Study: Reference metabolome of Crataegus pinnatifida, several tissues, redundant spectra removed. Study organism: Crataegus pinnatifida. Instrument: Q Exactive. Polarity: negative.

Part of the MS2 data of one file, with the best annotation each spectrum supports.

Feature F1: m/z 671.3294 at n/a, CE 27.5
59.0139 33 C2H3O2-
71.0138 48 C3H3O2-
73.0295 16 C3H5O2-
85.0294 16 C4H5O2-
89.0244 25 C3H5O3-
99.0088 13 C4H3O3-
101.0244 23 C4H5O3-
113.0245 13 C5H5O3-
125.0243 8 C6H5O3-
233.0668 7 C9H13O7-
269.1920 8 C19H25O-
331.2282 36 C21H31O3-
611.3710 11
625.3242 100 C32H49O12- (loss of CH2O2)
Annotation?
Composition C33H51O14-; not identified further. Estimated probability 0.94.

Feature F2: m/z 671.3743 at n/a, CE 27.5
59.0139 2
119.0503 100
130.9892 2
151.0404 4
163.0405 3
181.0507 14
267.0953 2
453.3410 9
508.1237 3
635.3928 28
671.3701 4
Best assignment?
No annotation.

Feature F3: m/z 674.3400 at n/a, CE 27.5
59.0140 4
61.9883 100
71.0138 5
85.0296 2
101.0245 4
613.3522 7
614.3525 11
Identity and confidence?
No confident match or formula.

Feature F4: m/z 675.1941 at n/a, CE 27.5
71.0138 2
85.0295 6 C4H5O2-
93.0345 4
121.0295 5 C7H5O2-
191.0564 100 C7H11O6-
337.0935 18 C16H17O8-
Identity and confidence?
C32H35O16-; most likely C32H36O16 as [M-H]-. No structure assigned. Estimated probability 0.98.
Structure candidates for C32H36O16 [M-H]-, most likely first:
  0.15 O=C(OC1CC(O)(C(=O)O)CC(O)C1O)C1C(c2ccc(O)cc2)C(C(=O)OC2CC(O)(C(=O)O)CC(O)C2O)C1c1ccc(O)cc1 (in silico)
  0.85 other

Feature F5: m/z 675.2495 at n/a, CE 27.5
59.0139 21 C2H3O2-
71.0138 23 C3H3O2-
85.0295 11 C4H5O2-
87.0087 11 C3H3O3-
88.9881 26 C2HO4-
89.0245 17 C3H5O3-
93.0346 95 C6H5O-
101.0243 11 C4H5O3-
119.0503 21 C8H7O-
137.0245 100 C7H5O3-
163.0404 10 C9H7O3-
173.0457 13 C7H9O5-
191.0564 55 C7H11O6-
499.1461 9 C22H27O13- (loss of C8H16O4)
Annotation?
Best ion formula, uncertain: C30H43O17-. Estimated probability 0.60.

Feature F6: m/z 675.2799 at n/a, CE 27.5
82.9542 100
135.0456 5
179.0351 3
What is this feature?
Unassigned.

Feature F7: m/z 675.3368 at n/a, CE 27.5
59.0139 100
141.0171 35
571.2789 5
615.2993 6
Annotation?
No annotation.

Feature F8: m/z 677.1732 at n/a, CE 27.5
59.0138 3
71.0138 2
85.0296 6 C4H5O2-
87.0088 4 C3H3O3-
93.0346 13 C6H5O-
111.0453 3
133.0297 5 C8H5O2-
135.0453 28 C8H7O2-
161.0246 19 C9H5O3-
173.0460 4 C7H9O5-
179.0351 20 C9H7O4-
191.0564 100 C7H11O6-
515.1409 13 C22H27O14- (loss of C9H6O3)
677.1718 17 C31H33O17- precursor
What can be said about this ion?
C31H33O17-; most likely C31H34O17 as [M-H]-. No structure assigned. Estimated probability 1.00.

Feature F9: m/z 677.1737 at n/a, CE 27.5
59.0139 6 C2H3O2-
71.0139 4
85.0296 9 C4H5O2-
87.0089 4
93.0347 16 C6H5O-
133.0294 8 C8H5O2-
135.0453 31 C8H7O2-
137.0245 6 C7H5O3-
161.0246 31 C9H5O3-
173.0455 6 C7H9O5-
179.0352 22 C9H7O4-
191.0563 100 C7H11O6-
323.0787 5
677.1734 33 C31H33O17- precursor
What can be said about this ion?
C31H33O17-; most likely C31H34O17 as [M-H]-. No structure assigned. Estimated probability 0.99.

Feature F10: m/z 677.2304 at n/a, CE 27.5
59.0139 19 C2H3O2-
71.0140 10 C3H3O2-
89.0245 9 C3H5O3-
93.0346 16 C6H5O-
121.0296 7 C7H5O2-
133.0296 19 C8H5O2-
135.0453 100 C8H7O2-
173.0456 54 C7H9O5-
179.0351 19 C9H7O4-
191.0564 34 C7H11O6-
323.1350 15 C13H23O9-
351.0724 8 C16H15O9-
353.0883 18 C16H17O9-
451.1841 9
What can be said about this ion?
Level 4: C29H41O18-.

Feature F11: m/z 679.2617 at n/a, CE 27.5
59.0138 9 C2H3O2-
71.0138 6 C3H3O2-
84.9512 6
123.0090 4
137.0245 17 C7H5O3-
151.0038 25
152.0481 4
166.0272 93 C8H6O4-•
167.0348 5 C8H7O4-
177.0190 5 C9H5O4-
181.0507 97 C9H9O4-
387.1090 24 C20H19O8-
402.1323 11 C21H22O8-•
417.1563 100 C22H25O8-
What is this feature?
Composition C33H43O15-; not identified further. Likely class: Lignan glycosides. Estimated probability 0.99.

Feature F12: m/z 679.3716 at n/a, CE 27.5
59.0139 33 C2H3O2-
71.0140 18 C3H3O2-
72.9929 3 C2HO3-
73.0295 3 C3H5O2-
85.0297 6 C4H5O2-
89.0245 18 C3H5O3-
101.0245 11 C4H5O3-
113.0244 7 C5H5O3-
119.0351 7 C4H7O4-
191.0564 4
473.3295 7
517.3176 100 C30H45O7- (loss of C6H10O5)
559.3347 3
679.3730 59 C36H55O12- precursor
What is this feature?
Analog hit: a known compound | CC(CC(O)C(O)C(C)(C)O)C1CCC2(C)C3CCC4C(C)(C(=O)OC5OC(CO)C(O)C(O)C5O)C(O)CC(O)C45CC35CCC12C | [M-H]- | delta -4.0313 | -H4. 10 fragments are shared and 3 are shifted. Ion C36H55O12-, neutral C36H56O12. The scaffold is a hypothesis.

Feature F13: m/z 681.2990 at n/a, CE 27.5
59.0139 100 C2H3O2-
71.0138 57 C3H3O2-
73.0294 11 C3H5O2-
85.0296 16 C4H5O2-
89.0244 59 C3H5O3-
95.0139 6 C5H3O2-
99.0087 13 C4H3O3-
101.0245 27 C4H5O3-
113.0246 19 C5H5O3-
119.0351 12 C4H7O4-
125.0244 7 C6H5O3-
191.0567 9 C7H11O6-
501.2350 8 C24H37O11- (loss of C6H12O6)
681.2985 89 C30H49O17- precursor
Annotation?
C30H49O17-; most likely C30H50O17 as [M-H]-. No structure assigned. Estimated probability 0.99.

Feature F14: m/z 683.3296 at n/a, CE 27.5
59.0139 28 C2H3O2-
71.0139 27 C3H3O2-
73.0294 12 C3H5O2-
85.0296 10 C4H5O2-
89.0245 23 C3H5O3-
99.0088 9 C4H3O3-
101.0244 23 C4H5O3-
113.0244 10 C5H5O3-
123.0816 98 C8H11O-
193.1237 14 C12H17O2-
205.1238 12 C13H17O2-
329.2127 21 C21H29O3-
491.2661 12 C27H39O8- (loss of C7H12O6)
623.3083 100 C32H47O12- (loss of C2H4O2)
Which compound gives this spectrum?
C34H51O14-; most likely C32H48O12 as [M+CH3COO]-. No structure assigned. Estimated probability 0.91.

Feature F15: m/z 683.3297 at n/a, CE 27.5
59.0139 36 C2H3O2-
71.0138 45 C3H3O2-
73.0295 20 C3H5O2-
83.0139 8 C4H3O2-
85.0296 18 C4H5O2-
89.0245 26 C3H5O3-
99.0088 14 C4H3O3-
101.0245 33 C4H5O3-
113.0247 17 C5H5O3-
123.0817 8 C8H11O-
125.0246 5 C6H5O3-
161.0456 6 C6H9O5-
329.2129 29 C21H29O3-
623.3085 100 C32H47O12- (loss of C2H4O2)
Which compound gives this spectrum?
C34H51O14-; most likely C32H48O12 as [M+CH3COO]-. No structure assigned. Estimated probability 0.93.

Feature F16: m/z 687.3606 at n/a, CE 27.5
55.0190 4
59.0139 24 C2H3O2-
71.0138 33 C3H3O2-
73.0295 16 C3H5O2-
83.0138 6 C4H3O2-
85.0296 18 C4H5O2-
89.0244 13 C3H5O3-
99.0088 9 C4H3O3-
101.0245 31 C4H5O3-
113.0246 14 C5H5O3-
161.0459 7 C6H9O5-
333.2450 6
495.2982 6 C27H43O8- (loss of C7H12O6)
627.3400 100 C32H51O12- (loss of C2H4O2)
Which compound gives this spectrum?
Composition C34H55O14-; not identified further. Estimated probability 0.99.

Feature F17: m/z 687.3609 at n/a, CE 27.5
59.0138 25 C2H3O2-
71.0138 38 C3H3O2-
73.0294 16 C3H5O2-
83.0138 9 C4H3O2-
85.0295 16 C4H5O2-
89.0245 15 C3H5O3-
96.9601 6
99.0087 7 C4H3O3-
101.0244 35 C4H5O3-
113.0246 13 C5H5O3-
161.0459 8 C6H9O5-
333.2444 8 C21H33O3-
495.3005 5
627.3394 100 C32H51O12- (loss of C2H4O2)
Which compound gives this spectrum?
Composition C34H55O14-; not identified further. Estimated probability 0.99.

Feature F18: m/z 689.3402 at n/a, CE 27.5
59.0138 19 C2H3O2-
61.9883 17
71.0139 16 C3H3O2-
99.0088 27 C4H3O3-
101.0245 16 C4H5O3-
163.1132 19 C11H15O-
181.1236 31 C11H17O2-
199.1339 23 C11H19O3-
207.1031 40 C12H15O3-
209.1186 57 C12H17O3-
225.1136 59 C12H17O4-
243.1239 33 C12H19O5-
629.3466 20
689.3391 100 C33H53O15- precursor
Best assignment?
Composition C33H53O15-; not identified further. Estimated probability 0.95.

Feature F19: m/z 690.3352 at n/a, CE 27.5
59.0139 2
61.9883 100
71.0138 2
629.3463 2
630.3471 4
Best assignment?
No annotation.

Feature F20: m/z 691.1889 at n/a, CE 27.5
59.0139 7 C2H3O2-
93.0346 18 C6H5O-
134.0375 9
135.0453 100 C8H7O2-
160.0171 6
161.0247 8 C9H5O3-
173.0457 30 C7H9O5-
175.0400 13 C10H7O3-
179.0351 62 C9H7O4-
191.0563 12 C7H11O6-
337.0941 9 C16H17O8-
473.1429 7
517.1342 13 C25H25O12- (loss of C7H10O5)
691.1891 10 C32H35O17- precursor
Best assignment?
C32H35O17-; most likely C32H36O17 as [M-H]-. No structure assigned. Estimated probability 0.95.
Structure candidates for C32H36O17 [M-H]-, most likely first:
  0.15 COc1cc(C=CC(=O)OCC2OC(Oc3ccc(C=CC(=O)OC4CC(O)(C(=O)O)CC(O)C4O)cc3O)C(O)C(O)C2O)ccc1O (in silico)
  0.85 other

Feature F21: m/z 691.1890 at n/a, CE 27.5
85.0295 9 C4H5O2-
87.0088 5 C3H3O3-
93.0346 15 C6H5O-
111.0452 3
134.0373 3
135.0453 46 C8H7O2-
160.0167 4
161.0246 9 C9H5O3-
173.0454 5 C7H9O5-
175.0403 5 C10H7O3-
179.0351 34 C9H7O4-
191.0563 100 C7H11O6-
353.0883 4
691.1889 25 C32H35O17- precursor
Best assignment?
C32H35O17-; most likely C32H36O17 as [M-H]-. No structure assigned. Estimated probability 0.98.
Structure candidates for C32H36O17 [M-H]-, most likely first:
  0.15 COc1cc(C=CC(=O)OCC2OC(Oc3ccc(C=CC(=O)OC4CC(O)(C(=O)O)CC(O)C4O)cc3O)C(O)C(O)C2O)ccc1O (in silico)
  0.85 other

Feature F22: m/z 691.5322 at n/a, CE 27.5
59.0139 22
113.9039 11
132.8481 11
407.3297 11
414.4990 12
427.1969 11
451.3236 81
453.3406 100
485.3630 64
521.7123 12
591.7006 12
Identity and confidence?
Not annotated.

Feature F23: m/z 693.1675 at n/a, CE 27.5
85.0297 5 C4H5O2-
93.0345 4
105.0347 2
133.0296 9 C8H5O2-
163.0403 2
173.0453 2
177.0194 100 C9H5O4-
191.0564 54 C7H11O6-
192.0598 2
339.0725 23 C15H15O9-
351.0734 3
353.0884 4
What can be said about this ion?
Composition C31H33O18-; not identified further. Estimated probability 0.94.

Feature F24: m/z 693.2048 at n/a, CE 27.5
59.0139 12 C2H3O2-
71.0139 11 C3H3O2-
85.0295 12 C4H5O2-
87.0088 11 C3H3O3-
93.0346 56 C6H5O-
133.0297 19 C8H5O2-
135.0454 23 C8H7O2-
160.0167 24
173.0457 22 C7H9O5-
179.0348 14 C9H7O4-
191.0563 100 C7H11O6-
351.0718 11 C16H15O9-
513.1421 15 C26H25O11- (loss of C6H12O6)
693.2025 31 C32H37O17- precursor
Identity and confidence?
C32H37O17-; most likely C32H38O17 as [M-H]-. No structure assigned. Estimated probability 0.97.

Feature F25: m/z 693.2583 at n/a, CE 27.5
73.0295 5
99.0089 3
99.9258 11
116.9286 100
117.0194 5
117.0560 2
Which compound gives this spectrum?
No annotation.

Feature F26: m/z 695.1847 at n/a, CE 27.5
59.0140 9 C2H3O2-
71.0139 8 C3H3O2-
85.0296 12 C4H5O2-
93.0346 32 C6H5O-
111.0453 8 C6H7O2-
119.0505 6 C8H7O-
135.0454 92 C8H7O2-
137.0244 9 C7H5O3-
161.0245 8 C9H5O3-
173.0457 100 C7H9O5-
175.0249 8 C6H7O6-
179.0353 72 C9H7O4-
191.0565 73 C7H11O6-
353.0885 68 C16H17O9-
What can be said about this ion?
C31H35O18-; most likely C31H36O18 as [M-H]-. No structure assigned. Estimated probability 0.94.

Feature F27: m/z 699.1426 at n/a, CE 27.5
59.0139 7 C2H3O2-
71.0138 7 C3H3O2-
88.9882 6 C2HO4-
89.0244 7 C3H5O3-
121.0296 4
151.0040 12
178.9989 4
191.0566 7 C7H11O6-
243.0302 10 C13H7O5-
255.0303 25
271.0253 54
300.0281 100 C15H8O7-•
301.0358 35 C15H9O7-
609.1472 93 C27H29O16- (loss of C2H2O4)
What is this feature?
C29H31O20-; most likely C28H30O18 as [M+HCOO]-. No structure assigned. Estimated probability 0.91.

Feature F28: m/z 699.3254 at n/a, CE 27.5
59.0139 58 C2H3O2-
71.0139 37 C3H3O2-
73.0295 8 C3H5O2-
85.0296 11 C4H5O2-
89.0245 46 C3H5O3-
99.0088 11 C4H3O3-
101.0246 25 C4H5O3-
113.0246 11 C5H5O3-
119.0351 13 C4H7O4-
149.0456 10 C5H9O5-
191.0560 7 C7H11O6-
345.2080 14 C21H29O4-
347.2237 23 C21H31O4-
639.3029 100 C32H47O13- (loss of C2H4O2)
Annotation?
Best ion formula, uncertain: C34H51O15-. Estimated probability 0.63.

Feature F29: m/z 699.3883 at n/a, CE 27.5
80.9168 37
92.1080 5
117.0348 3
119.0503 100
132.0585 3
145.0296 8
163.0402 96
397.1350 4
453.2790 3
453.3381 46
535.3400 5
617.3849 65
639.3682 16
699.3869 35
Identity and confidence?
No confident match or formula.

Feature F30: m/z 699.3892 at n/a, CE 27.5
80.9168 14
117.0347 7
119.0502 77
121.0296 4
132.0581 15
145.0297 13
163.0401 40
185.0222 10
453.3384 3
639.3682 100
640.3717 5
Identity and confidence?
No confident match or formula.

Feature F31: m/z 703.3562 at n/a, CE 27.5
59.0139 28 C2H3O2-
71.0138 29 C3H3O2-
73.0295 11 C3H5O2-
83.0140 6 C4H3O2-
85.0294 14 C4H5O2-
89.0244 20 C3H5O3-
93.0346 9 C6H5O-
99.0087 9 C4H3O3-
101.0244 23 C4H5O3-
113.0245 12 C5H5O3-
173.0460 6 C7H9O5-
191.0562 19 C7H11O6-
349.2382 12 C21H33O4-
643.3353 100 C32H51O13- (loss of C2H4O2)
Annotation?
Composition C34H55O15-; not identified further. Estimated probability 0.93.

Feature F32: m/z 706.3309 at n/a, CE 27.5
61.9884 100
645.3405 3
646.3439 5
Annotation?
Not annotated.

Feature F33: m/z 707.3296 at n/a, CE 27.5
55.0190 5 C3H3O-
59.0139 28 C2H3O2-
71.0138 33 C3H3O2-
73.0294 17 C3H5O2-
83.0141 8 C4H3O2-
85.0295 18 C4H5O2-
89.0245 17 C3H5O3-
97.0295 2 C5H5O2-
99.0090 7 C4H3O3-
101.0245 29 C4H5O3-
113.0249 15 C5H5O3-
515.2679 6
647.3081 100
648.3158 2
What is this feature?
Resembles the [M+HCOO]- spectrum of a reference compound (CC12CCC(OC3OC(CO)C(O)C(OC4OC(CO)C(O)C(O)C4O)C3O)CC1=CCC1C2CCC2(C)C(=C3COC(=O)C3)CCC12O, m/z 741.3339); the precursor differs by -H2O2. (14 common, 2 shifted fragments) Ion C36H51O14-, neutral C35H50O12. The link is tentative.
